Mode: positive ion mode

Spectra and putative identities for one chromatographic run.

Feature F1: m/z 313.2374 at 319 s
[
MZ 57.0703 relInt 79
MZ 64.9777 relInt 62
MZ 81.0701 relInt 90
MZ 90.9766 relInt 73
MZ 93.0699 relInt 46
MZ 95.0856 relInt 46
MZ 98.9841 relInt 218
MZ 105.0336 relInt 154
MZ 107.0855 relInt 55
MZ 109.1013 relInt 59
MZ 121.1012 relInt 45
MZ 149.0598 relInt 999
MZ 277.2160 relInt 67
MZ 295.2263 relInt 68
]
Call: C18H33O4+; most likely C18H32O4 as [M+H]+. No structure assigned.
Peak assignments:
- m/z 295.2263 C18H31O3+ loss of H2O
- m/z 277.2160 C18H29O2+ loss of 2 H2O
- m/z 149.0598 C9H9O2+
- m/z 121.1012 C9H13+
- m/z 109.1013 C8H13+
- m/z 107.0855 C8H11+
- m/z 105.0336 C7H5O+
- m/z 95.0856 C7H11+
- m/z 93.0699 C7H9+
- m/z 81.0701 C6H9+
- m/z 57.0703 C4H9+

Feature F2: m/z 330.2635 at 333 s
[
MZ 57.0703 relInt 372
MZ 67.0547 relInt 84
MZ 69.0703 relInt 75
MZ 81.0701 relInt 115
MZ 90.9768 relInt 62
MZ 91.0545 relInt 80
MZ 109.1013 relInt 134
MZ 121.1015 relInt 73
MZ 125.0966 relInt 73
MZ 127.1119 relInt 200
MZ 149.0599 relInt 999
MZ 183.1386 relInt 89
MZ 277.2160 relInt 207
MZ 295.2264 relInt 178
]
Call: The ion is C18H36NO4+.
Peak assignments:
- m/z 295.2264 C18H31O3+ loss of H2O + NH3
- m/z 277.2160 C18H29O2+ loss of 2 H2O + NH3
- m/z 183.1386 C11H19O2+
- m/z 149.0599 C9H9O2+
- m/z 127.1119 C8H15O+
- m/z 125.0966 C8H13O+
- m/z 121.1015 C9H13+
- m/z 109.1013 C8H13+
- m/z 91.0545 C7H7+
- m/z 81.0701 C6H9+
- m/z 69.0703 C5H9+
- m/z 67.0547 C5H7+
- m/z 57.0703 C4H9+

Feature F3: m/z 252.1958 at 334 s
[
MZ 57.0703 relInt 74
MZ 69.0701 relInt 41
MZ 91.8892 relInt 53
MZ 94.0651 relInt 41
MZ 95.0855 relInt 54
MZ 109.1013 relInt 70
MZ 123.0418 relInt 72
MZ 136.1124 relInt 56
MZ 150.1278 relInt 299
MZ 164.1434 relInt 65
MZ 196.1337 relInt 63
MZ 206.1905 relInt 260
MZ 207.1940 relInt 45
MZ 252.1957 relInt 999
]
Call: The ion is C15H26NO2+.
Peak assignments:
- m/z 252.1957 C15H26NO2+ precursor
- m/z 206.1905 C14H24N+ loss of CH2O2
- m/z 196.1337 C11H18NO2+ loss of C4H8
- m/z 164.1434 C11H18N+ loss of C4H8O2
- m/z 150.1278 C10H16N+
- m/z 136.1124 C9H14N+
- m/z 109.1013 C8H13+
- m/z 95.0855 C7H11+
- m/z 94.0651 C6H8N+
- m/z 69.0701 C5H9+
- m/z 57.0703 C4H9+

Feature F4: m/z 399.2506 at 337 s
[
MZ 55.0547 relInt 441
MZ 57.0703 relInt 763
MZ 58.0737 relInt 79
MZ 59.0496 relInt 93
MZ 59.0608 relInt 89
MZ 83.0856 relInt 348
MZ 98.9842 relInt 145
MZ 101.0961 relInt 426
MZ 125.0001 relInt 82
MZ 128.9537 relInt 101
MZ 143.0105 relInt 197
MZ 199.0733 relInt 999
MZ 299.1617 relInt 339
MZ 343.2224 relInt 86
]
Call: [M+H]+ of C18H39O7P: Tri(butoxyethyl)phosphate, CCCCOCCOP(=O)(OCCOCCCC)OCCOCCCC. Class: Organic phosphoric acids and derivatives.
Chance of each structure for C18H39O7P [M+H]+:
- 0.95 Tri(butoxyethyl)phosphate, CCCCOCCOP(=O)(OCCOCCCC)OCCOCCCC
- 0.05 not listed
Peak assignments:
- m/z 299.1617 C12H28O6P+ (*OP(=O)(OCCOCCCC)OCCOCCCC)
- m/z 199.0733 C6H16O5P+
- m/z 143.0105 C2H8O5P+
- m/z 125.0001 C2H6O4P+
- m/z 101.0961 C6H13O+ (*CCOCCCC)
- m/z 98.9842 H4O4P+
- m/z 83.0856 C6H11+
- m/z 59.0496 C3H7O+
- m/z 57.0703 C4H9+ (*CCCC)
- m/z 55.0547 C4H7+

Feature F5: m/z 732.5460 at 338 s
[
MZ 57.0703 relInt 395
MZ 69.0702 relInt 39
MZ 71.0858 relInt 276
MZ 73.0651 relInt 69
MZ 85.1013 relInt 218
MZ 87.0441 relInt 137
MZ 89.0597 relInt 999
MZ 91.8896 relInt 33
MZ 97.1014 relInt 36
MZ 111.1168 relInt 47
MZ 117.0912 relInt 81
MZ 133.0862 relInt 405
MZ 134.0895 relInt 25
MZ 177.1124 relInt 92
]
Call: C36H78NO13+; most likely C36H74O13 as [M+NH4]+. No structure assigned. Class: Organooxygen compounds.
Chance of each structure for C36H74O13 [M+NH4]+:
- 0.46 CCCCCCCCCCCCOCCOCCOCCOCCOCCOCCOCCOCCOCCOCCOCCOCCO
- 0.54 not listed
Peak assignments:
- m/z 177.1124 C8H17O4+
- m/z 133.0862 C6H13O3+
- m/z 117.0912 C6H13O2+
- m/z 111.1168 C8H15+
- m/z 89.0597 C4H9O2+
- m/z 87.0441 C4H7O2+
- m/z 85.1013 C6H13+
- m/z 73.0651 C4H9O+
- m/z 71.0858 C5H11+
- m/z 57.0703 C4H9+

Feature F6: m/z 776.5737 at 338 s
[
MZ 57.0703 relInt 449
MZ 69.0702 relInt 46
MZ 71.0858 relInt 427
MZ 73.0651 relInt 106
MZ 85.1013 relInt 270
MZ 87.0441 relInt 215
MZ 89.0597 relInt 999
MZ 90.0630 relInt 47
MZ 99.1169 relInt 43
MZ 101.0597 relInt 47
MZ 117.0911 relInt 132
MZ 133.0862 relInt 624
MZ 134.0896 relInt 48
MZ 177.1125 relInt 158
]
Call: C38H82NO14+; most likely C38H78O14 as [M+NH4]+. No structure assigned. Class: Organooxygen compounds.
Chance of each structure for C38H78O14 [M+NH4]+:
- 0.47 CCCCCCCCCCCCOCCOCCOCCOCCOCCOCCOCCOCCOCCOCCOCCOCCOCCO
- 0.53 not listed
Peak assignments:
- m/z 177.1125 C8H17O4+
- m/z 133.0862 C6H13O3+
- m/z 117.0911 C6H13O2+
- m/z 101.0597 C5H9O2+
- m/z 99.1169 C7H15+
- m/z 89.0597 C4H9O2+
- m/z 87.0441 C4H7O2+
- m/z 85.1013 C6H13+
- m/z 73.0651 C4H9O+
- m/z 71.0858 C5H11+
- m/z 69.0702 C5H9+
- m/z 57.0703 C4H9+

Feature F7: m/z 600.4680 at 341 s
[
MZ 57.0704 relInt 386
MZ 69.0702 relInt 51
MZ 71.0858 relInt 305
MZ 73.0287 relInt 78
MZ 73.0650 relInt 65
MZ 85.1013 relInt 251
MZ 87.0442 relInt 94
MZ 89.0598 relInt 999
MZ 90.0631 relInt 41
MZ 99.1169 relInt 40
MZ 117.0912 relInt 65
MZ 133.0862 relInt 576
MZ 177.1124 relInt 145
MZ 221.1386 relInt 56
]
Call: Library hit: Polidocanol; C30H62O10; [M+NH4]+; CCCCCCCCCCCCOCCOCCOCCOCCOCCOCCOCCOCCOCCO. The spectrum does not place double bonds or branches. Belongs to Organooxygen compounds.
Peak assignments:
- m/z 221.1386 C10H21O5+
- m/z 177.1124 C8H17O4+
- m/z 133.0862 C6H13O3+
- m/z 117.0912 C6H13O2+
- m/z 99.1169 C7H15+
- m/z 89.0598 C4H9O2+
- m/z 87.0442 C4H7O2+
- m/z 85.1013 C6H13+
- m/z 73.0650 C4H9O+
- m/z 71.0858 C5H11+
- m/z 69.0702 C5H9+
- m/z 57.0704 C4H9+

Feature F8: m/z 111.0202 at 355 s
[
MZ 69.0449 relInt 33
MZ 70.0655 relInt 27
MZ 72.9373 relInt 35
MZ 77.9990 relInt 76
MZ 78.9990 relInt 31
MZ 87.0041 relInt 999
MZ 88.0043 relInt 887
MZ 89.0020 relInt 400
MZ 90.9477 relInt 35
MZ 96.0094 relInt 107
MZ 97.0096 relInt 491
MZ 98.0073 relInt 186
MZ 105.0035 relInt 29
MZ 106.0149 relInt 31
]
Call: Unknown.

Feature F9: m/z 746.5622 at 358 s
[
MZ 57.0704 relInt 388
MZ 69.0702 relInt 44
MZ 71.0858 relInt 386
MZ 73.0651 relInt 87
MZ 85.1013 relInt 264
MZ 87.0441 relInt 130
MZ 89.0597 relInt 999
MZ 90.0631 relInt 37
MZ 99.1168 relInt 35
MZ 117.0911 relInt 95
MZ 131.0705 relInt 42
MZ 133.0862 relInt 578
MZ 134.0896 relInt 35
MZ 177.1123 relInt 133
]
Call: C37H80NO13+; most likely C37H76O13 as [M+NH4]+. No structure assigned. Class: Organooxygen compounds.
Chance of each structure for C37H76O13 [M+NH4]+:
- 0.30 CCCCCCCCCCCCCOCCOCCOCCOCCOCCOCCOCCOCCOCCOCCOCCOCCO
- 0.06 CC(C)CCCCCCCCCCOCCOCCOCCOCCOCCOCCOCCOCCOCCOCCOCCOCCO
- 0.64 not listed
Peak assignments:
- m/z 177.1123 C8H17O4+
- m/z 133.0862 C6H13O3+
- m/z 131.0705 C6H11O3+
- m/z 117.0911 C6H13O2+
- m/z 89.0597 C4H9O2+
- m/z 87.0441 C4H7O2+
- m/z 85.1013 C6H13+
- m/z 73.0651 C4H9O+
- m/z 71.0858 C5H11+
- m/z 69.0702 C5H9+
- m/z 57.0704 C4H9+

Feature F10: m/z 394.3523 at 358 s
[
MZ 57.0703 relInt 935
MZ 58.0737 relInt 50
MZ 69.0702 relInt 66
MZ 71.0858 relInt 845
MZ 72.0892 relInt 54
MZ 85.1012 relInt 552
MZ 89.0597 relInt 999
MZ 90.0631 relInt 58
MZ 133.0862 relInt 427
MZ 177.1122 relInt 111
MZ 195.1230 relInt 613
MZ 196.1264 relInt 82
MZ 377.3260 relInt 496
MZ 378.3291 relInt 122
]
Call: C21H48NO5+; most likely C21H44O5 as [M+NH4]+. No structure assigned. Class: Organooxygen compounds.
Chance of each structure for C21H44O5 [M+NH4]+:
- 0.30 2-[2-[2-(2-tridecoxyethoxy)ethoxy]ethoxy]ethanol, CCCCCCCCCCCCCOCCOCCOCCOCCO
- 0.05 2-[2-[2-[2-(11-methyldodecoxy)ethoxy]ethoxy]ethoxy]ethanol, CC(C)CCCCCCCCCCOCCOCCOCCOCCO
- 0.65 not listed
Peak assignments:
- m/z 377.3260 C21H45O5+ loss of NH3
- m/z 195.1230 C8H19O5+
- m/z 85.1012 C6H13+
- m/z 71.0858 C5H11+
- m/z 69.0702 C5H9+
- m/z 57.0703 C4H9+

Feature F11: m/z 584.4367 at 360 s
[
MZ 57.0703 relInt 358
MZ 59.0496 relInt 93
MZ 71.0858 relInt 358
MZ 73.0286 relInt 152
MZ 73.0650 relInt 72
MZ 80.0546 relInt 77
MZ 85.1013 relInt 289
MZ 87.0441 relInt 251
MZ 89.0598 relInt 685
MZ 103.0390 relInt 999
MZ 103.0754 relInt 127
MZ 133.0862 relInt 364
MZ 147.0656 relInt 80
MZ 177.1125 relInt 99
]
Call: C29H62NO10+; most likely C29H58O10 as [M+NH4]+. No structure assigned. Class: Carboxylic acids and derivatives.
Chance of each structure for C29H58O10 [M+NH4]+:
- 0.50 CCCCCCCCCCCCCOCCOCCOCCOCCOCCOCCOCCOCC(=O)O
- 0.50 not listed
Peak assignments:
- m/z 177.1125 C8H17O4+
- m/z 147.0656 C6H11O4+
- m/z 133.0862 C6H13O3+
- m/z 103.0754 C5H11O2+
- m/z 103.0390 C4H7O3+
- m/z 89.0598 C4H9O2+
- m/z 87.0441 C4H7O2+
- m/z 85.1013 C6H13+
- m/z 73.0650 C4H9O+
- m/z 73.0286 C3H5O2+
- m/z 71.0858 C5H11+
- m/z 59.0496 C3H7O+
- m/z 57.0703 C4H9+

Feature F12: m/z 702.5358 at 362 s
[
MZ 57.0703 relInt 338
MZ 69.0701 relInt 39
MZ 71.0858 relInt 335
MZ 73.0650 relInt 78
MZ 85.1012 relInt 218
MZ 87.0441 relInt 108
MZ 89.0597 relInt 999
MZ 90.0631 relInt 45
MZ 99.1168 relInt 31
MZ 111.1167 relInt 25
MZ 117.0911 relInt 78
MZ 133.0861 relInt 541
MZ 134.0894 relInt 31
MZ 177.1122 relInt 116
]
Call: C35H76NO12+; most likely C35H72O12 as [M+NH4]+. No structure assigned. Class: Organooxygen compounds.
Chance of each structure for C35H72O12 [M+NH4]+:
- 0.30 CCCCCCCCCCCCCOCCOCCOCCOCCOCCOCCOCCOCCOCCOCCOCCO
- 0.08 CC(C)CCCCCCCCCCOCCOCCOCCOCCOCCOCCOCCOCCOCCOCCOCCO
- 0.62 not listed
Peak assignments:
- m/z 177.1122 C8H17O4+
- m/z 133.0861 C6H13O3+
- m/z 117.0911 C6H13O2+
- m/z 89.0597 C4H9O2+
- m/z 87.0441 C4H7O2+
- m/z 85.1012 C6H13+
- m/z 73.0650 C4H9O+
- m/z 71.0858 C5H11+
- m/z 57.0703 C4H9+

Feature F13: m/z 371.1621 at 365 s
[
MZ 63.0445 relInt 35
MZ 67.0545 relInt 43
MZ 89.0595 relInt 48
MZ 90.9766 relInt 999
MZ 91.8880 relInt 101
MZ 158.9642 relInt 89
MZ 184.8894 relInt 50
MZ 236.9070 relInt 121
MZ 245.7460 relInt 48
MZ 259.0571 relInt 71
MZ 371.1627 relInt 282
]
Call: Unassigned.

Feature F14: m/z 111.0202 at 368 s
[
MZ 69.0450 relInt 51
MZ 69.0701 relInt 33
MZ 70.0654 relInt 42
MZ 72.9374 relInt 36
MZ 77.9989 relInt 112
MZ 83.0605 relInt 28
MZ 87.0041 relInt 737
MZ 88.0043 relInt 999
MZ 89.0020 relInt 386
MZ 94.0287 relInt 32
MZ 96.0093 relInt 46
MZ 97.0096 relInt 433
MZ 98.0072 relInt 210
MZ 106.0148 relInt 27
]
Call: Unassigned.

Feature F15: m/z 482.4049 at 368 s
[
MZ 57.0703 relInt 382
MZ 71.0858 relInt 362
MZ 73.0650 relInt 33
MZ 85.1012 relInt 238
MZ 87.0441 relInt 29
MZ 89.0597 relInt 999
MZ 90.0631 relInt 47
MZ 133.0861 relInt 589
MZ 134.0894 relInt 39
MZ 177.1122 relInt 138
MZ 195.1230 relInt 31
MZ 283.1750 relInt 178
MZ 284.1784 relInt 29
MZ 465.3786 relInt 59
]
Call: C25H56NO7+; most likely C25H52O7 as [M+NH4]+. No structure assigned. Class: Organooxygen compounds.
Chance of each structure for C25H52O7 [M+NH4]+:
- 0.30 CCCCCCCCCCCCCOCCOCCOCCOCCOCCOCCO
- 0.11 CC(C)CCCCCCCCCCOCCOCCOCCOCCOCCOCCO
- 0.59 not listed
Peak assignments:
- m/z 465.3786 C25H53O7+ loss of NH3
- m/z 283.1750 C12H27O7+
- m/z 85.1012 C6H13+
- m/z 71.0858 C5H11+
- m/z 57.0703 C4H9+

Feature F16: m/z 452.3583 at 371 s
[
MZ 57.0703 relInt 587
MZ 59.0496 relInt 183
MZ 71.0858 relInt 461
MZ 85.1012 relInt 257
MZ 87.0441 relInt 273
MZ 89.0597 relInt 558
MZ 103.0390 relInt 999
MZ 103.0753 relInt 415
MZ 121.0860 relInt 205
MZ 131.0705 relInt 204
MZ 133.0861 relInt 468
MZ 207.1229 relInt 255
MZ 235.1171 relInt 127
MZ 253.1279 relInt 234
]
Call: C23H50NO7+; most likely C23H46O7 as [M+NH4]+. No structure assigned. Class: Carboxylic acids and derivatives.
Chance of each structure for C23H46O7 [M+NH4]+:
- 0.30 CCCCCCCCCCCCCOCCOCCOCCOCCOCC(=O)O
- 0.18 CCCCCCCCCCCCCOC(=O)COCCOCCOCCOCCO
- 0.52 not listed
Peak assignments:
- m/z 253.1279 C10H21O7+
- m/z 235.1171 C10H19O6+
- m/z 207.1229 C9H19O5+
- m/z 133.0861 C6H13O3+
- m/z 131.0705 C6H11O3+
- m/z 121.0860 C5H13O3+
- m/z 103.0753 C5H11O2+
- m/z 103.0390 C4H7O3+
- m/z 89.0597 C4H9O2+
- m/z 87.0441 C4H7O2+
- m/z 85.1012 C6H13+
- m/z 71.0858 C5H11+
- m/z 59.0496 C3H7O+
- m/z 57.0703 C4H9+

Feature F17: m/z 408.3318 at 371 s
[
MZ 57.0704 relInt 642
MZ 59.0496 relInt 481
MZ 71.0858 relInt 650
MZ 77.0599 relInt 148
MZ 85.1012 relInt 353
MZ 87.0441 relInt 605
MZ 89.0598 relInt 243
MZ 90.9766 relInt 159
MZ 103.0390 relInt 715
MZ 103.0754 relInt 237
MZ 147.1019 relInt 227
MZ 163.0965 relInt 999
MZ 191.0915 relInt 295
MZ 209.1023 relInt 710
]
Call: C21H46NO6+; most likely C21H42O6 as [M+NH4]+. No structure assigned. Class: Carboxylic acids and derivatives.
Chance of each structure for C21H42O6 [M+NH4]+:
- 0.30 2-[2-[2-(2-tridecoxyethoxy)ethoxy]ethoxy]acetic acid, CCCCCCCCCCCCCOCCOCCOCCOCC(=O)O
- 0.70 not listed
Peak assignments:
- m/z 209.1023 C8H17O6+
- m/z 191.0915 C8H15O5+
- m/z 163.0965 C7H15O4+
- m/z 147.1019 C7H15O3+
- m/z 103.0754 C5H11O2+
- m/z 103.0390 C4H7O3+
- m/z 87.0441 C4H7O2+
- m/z 85.1012 C6H13+
- m/z 77.0599 C3H9O2+
- m/z 71.0858 C5H11+
- m/z 59.0496 C3H7O+
- m/z 57.0704 C4H9+

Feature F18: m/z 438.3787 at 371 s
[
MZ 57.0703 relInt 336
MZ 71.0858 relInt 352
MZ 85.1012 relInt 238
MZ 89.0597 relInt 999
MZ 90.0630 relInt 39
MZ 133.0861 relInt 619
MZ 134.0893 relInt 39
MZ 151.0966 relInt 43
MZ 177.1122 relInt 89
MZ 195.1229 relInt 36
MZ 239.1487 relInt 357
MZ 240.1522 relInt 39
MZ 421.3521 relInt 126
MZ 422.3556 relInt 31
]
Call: C23H52NO6+; most likely C23H48O6 as [M+NH4]+. No structure assigned. Class: Organooxygen compounds.
Chance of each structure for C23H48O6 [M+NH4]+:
- 0.30 2-[2-[2-[2-(2-tridecoxyethoxy)ethoxy]ethoxy]ethoxy]ethanol, CCCCCCCCCCCCCOCCOCCOCCOCCOCCO
- 0.70 not listed
Peak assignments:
- m/z 421.3521 C23H49O6+ loss of NH3
- m/z 239.1487 C10H23O6+
- m/z 151.0966 C6H15O4+
- m/z 85.1012 C6H13+
- m/z 71.0858 C5H11+
- m/z 57.0703 C4H9+

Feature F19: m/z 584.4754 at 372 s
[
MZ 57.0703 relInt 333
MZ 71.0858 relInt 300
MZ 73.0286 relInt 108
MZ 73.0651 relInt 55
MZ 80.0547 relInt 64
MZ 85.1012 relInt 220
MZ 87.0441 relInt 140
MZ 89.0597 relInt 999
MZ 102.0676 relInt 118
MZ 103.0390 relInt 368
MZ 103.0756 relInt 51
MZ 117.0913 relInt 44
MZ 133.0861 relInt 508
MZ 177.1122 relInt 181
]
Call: C30H66NO9+; most likely C30H62O9 as [M+NH4]+. No structure assigned. Class: Organooxygen compounds.
Chance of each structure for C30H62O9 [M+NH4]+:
- 0.50 CCCCCCCCCCCCCCOCCOCCOCCOCCOCCOCCOCCOCCO
- 0.50 not listed
Peak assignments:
- m/z 177.1122 C8H17O4+
- m/z 133.0861 C6H13O3+
- m/z 117.0913 C6H13O2+
- m/z 103.0756 C5H11O2+
- m/z 103.0390 C4H7O3+
- m/z 89.0597 C4H9O2+
- m/z 87.0441 C4H7O2+
- m/z 85.1012 C6H13+
- m/z 73.0651 C4H9O+
- m/z 73.0286 C3H5O2+
- m/z 71.0858 C5H11+
- m/z 57.0703 C4H9+

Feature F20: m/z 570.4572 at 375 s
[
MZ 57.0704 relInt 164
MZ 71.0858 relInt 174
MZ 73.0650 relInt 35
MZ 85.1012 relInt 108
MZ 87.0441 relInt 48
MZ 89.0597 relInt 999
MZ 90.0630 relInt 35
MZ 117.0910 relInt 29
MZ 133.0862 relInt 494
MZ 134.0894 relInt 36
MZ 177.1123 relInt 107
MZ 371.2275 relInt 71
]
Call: C29H64NO9+; most likely C29H60O9 as [M+NH4]+. No structure assigned. Class: Organooxygen compounds.
Chance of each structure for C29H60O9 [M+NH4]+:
- 0.26 CCCCCCCCCCCC(C)OCCOCCOCCOCCOCCOCCOCCOCCO
- 0.14 CCCCCCCCCCCCCOCCOCCOCCOCCOCCOCCOCCOCCO
- 0.04 CCCCCCCCCCC(CC)OCCOCCOCCOCCOCCOCCOCCOCCO (in silico)
- 0.03 CCCCCCC(CCCCCC)OCCOCCOCCOCCOCCOCCOCCOCCO (in silico)
- 0.53 not listed
Peak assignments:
- m/z 371.2275 C16H35O9+
- m/z 177.1123 C8H17O4+
- m/z 133.0862 C6H13O3+
- m/z 89.0597 C4H9O2+
- m/z 87.0441 C4H7O2+
- m/z 85.1012 C6H13+
- m/z 71.0858 C5H11+
- m/z 57.0704 C4H9+
